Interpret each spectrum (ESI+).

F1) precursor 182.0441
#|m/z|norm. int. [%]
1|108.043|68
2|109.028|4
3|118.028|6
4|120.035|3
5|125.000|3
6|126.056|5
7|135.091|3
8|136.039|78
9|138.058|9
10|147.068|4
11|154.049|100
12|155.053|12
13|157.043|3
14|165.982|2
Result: C8H8NO4+; most likely C8H7NO4 as [M+H]+. No structure assigned. Observed at 6.5 min.
Annotated peaks: m/z 108.043 C6H6NO+ loss of C2H2O3; m/z 118.028 C7H4NO+ loss of CH2O2 + H2O; m/z 136.039 C7H6NO2+ loss of CH2O2; m/z 154.049 C7H8NO3+ loss of CO

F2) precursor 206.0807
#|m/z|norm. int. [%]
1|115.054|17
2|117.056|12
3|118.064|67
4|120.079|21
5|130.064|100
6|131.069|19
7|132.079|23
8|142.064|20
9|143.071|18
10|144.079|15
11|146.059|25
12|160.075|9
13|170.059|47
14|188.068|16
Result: Level 2: Indolelactic acid | C11H11NO3 | [M+H]+ | O=C(O)C(O)Cc1c[nH]c2ccccc12 A positional isomer or stereoisomer could give the same spectrum. Observed at 5.8 min.
Annotated peaks: m/z 115.054 C9H7+ loss of C2H5NO3; m/z 117.056 C8H7N+•; m/z 118.064 C8H8N+ (piece *c1c[nH]c2ccccc12); m/z 130.064 C9H8N+ indolylmethyl (quinolinium); m/z 142.064 C10H8N+ loss of CH2O2 + H2O; m/z 144.079 C10H10N+ loss of CH2O3; m/z 146.059 C9H8NO+ loss of C2H4O2; m/z 160.075 C10H10NO+ loss of CH2O2; m/z 170.059 C11H8NO+ loss of 2 H2O

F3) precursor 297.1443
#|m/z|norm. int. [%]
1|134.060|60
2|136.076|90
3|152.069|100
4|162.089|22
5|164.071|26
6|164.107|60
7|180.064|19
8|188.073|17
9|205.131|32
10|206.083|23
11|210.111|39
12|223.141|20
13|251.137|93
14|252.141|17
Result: C14H21N2O5+; most likely C14H20N2O5 as [M+H]+. No structure assigned. Class: Carboxylic acids and derivatives. Observed at 6.5 min.
Annotated peaks: m/z 134.060 C8H8NO+; m/z 136.076 C8H10NO+; m/z 152.069 C8H10NO2+; m/z 164.107 C10H14NO+; m/z 180.064 C9H10NO3+; m/z 206.083 C14H10N2+•; m/z 210.111 C11H16NO3+ loss of C3H5NO2; m/z 251.137 C13H19N2O3+ loss of CH2O2

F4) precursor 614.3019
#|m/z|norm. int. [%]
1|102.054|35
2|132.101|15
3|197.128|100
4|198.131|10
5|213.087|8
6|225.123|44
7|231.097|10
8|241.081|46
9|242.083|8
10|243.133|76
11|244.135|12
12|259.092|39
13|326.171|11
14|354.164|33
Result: Composition C27H44N5O11+; not identified further. Observed at 6.0 min.
Annotated peaks: m/z 102.054 C4H8NO2+; m/z 132.101 C6H14NO2+; m/z 197.128 C10H17N2O2+; m/z 213.087 C9H13N2O4+; m/z 225.123 C11H17N2O3+; m/z 231.097 C9H15N2O5+; m/z 241.081 C10H13N2O5+; m/z 243.133 C11H19N2O4+; m/z 259.092 C10H15N2O6+; m/z 354.164 C16H24N3O6+

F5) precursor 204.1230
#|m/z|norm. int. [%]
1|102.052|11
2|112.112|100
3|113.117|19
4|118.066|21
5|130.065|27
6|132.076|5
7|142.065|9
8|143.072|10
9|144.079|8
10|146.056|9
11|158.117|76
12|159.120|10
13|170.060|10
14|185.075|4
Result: Composition C9H18NO4+; not identified further. Observed at 6.0 min.
Annotated peaks: m/z 112.112 C7H14N+ loss of C2H4O4; m/z 158.117 C8H16NO2+ loss of CH2O2

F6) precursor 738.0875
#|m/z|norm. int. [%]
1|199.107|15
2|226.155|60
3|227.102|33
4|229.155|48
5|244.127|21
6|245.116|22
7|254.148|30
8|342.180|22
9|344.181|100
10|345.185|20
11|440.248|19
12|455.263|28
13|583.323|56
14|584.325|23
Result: Not annotated. Observed at 6.1 min.

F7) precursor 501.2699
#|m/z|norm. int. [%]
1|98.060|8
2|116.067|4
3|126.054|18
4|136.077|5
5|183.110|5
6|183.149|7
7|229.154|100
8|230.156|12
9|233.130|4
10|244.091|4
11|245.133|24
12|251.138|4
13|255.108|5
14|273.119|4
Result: C26H37N4O6+; most likely C26H36N4O6 as [M+H]+. No structure assigned. Observed at 6.2 min.
Ranked candidates for C26H36N4O6 [M+H]+: CCC(C)C(NC(=O)C1CCCN1C(=O)C(Cc1ccccc1)NC(=O)C1CCCN1C=O)C(=O)O (in silico) (14%); CC(C)CC(NC(=O)C1CCCN1C(=O)C(Cc1ccccc1)NC(=O)C1CCCN1C=O)C(=O)O (in silico) (7%); other (79%)
Annotated peaks: m/z 98.060 C5H8NO+; m/z 126.054 C6H8NO2+; m/z 183.149 C10H19N2O+; m/z 229.154 C11H21N2O3+; m/z 233.130 C18H17+; m/z 244.091 C9H14N3O5+; m/z 255.108 C10H15N4O4+

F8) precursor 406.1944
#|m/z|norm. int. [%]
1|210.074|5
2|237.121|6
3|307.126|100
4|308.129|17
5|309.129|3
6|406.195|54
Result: C18H29N3NaO6+; most likely C18H29N3O6 as [M+Na]+. No structure assigned. Observed at 6.4 min.
Annotated peaks: m/z 210.074 C8H13NNaO4+; m/z 307.126 C13H20N2NaO5+ loss of C5H9NO; m/z 406.195 C18H29N3NaO6+ precursor

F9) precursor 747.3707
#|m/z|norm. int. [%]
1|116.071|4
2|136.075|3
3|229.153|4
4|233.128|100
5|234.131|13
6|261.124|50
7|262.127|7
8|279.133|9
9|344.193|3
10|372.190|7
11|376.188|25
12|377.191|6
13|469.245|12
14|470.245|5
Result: C39H51N6O9+; most likely C39H50N6O9 as [M+H]+. No structure assigned. Class: Polypeptides. Observed at 5.9 min.
Annotated peaks: m/z 116.071 C5H10NO2+; m/z 229.153 C11H21N2O3+; m/z 233.128 C13H17N2O2+; m/z 261.124 C17H15N3+•; m/z 279.133 C14H19N2O4+; m/z 372.190 C20H26N3O4+; m/z 376.188 C24H26NO3+

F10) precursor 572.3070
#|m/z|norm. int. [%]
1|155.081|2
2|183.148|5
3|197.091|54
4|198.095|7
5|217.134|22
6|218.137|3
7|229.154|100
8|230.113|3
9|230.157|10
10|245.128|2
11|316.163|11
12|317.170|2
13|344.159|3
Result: C29H42N5O7+; most likely C29H41N5O7 as [M+H]+. No structure assigned. Observed at 5.9 min.
Annotated peaks: m/z 183.148 C10H19N2O+; m/z 197.091 C9H13N2O3+; m/z 229.154 C11H21N2O3+; m/z 316.163 C17H22N3O3+

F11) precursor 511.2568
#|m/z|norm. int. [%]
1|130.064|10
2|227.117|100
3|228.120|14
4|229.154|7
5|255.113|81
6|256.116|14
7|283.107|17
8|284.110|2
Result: C27H35N4O6+; most likely C27H34N4O6 as [M+H]+. No structure assigned. Observed at 6.5 min.
Annotated peaks: m/z 130.064 C9H8N+; m/z 227.117 C14H15N2O+; m/z 229.154 C11H21N2O3+; m/z 255.113 C15H15N2O2+; m/z 283.107 C16H15N2O3+

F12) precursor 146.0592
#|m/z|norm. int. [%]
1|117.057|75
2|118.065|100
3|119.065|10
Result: Composition C9H8NO+; not identified further. Observed at 5.7 min.
Annotated peaks: m/z 117.057 C8H7N+•; m/z 118.065 C8H8N+ loss of CO

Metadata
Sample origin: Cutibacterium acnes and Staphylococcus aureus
Mass spectrometer: maXis
Medium: BHI broth, anaerobic
Extract: methanol-water (4:1)
Time: day 9
Strain: KPA171202 and JE2
Material: culture supernatant
Treatment: coculture
Title: C.acnes and S.aureus BHI coculture
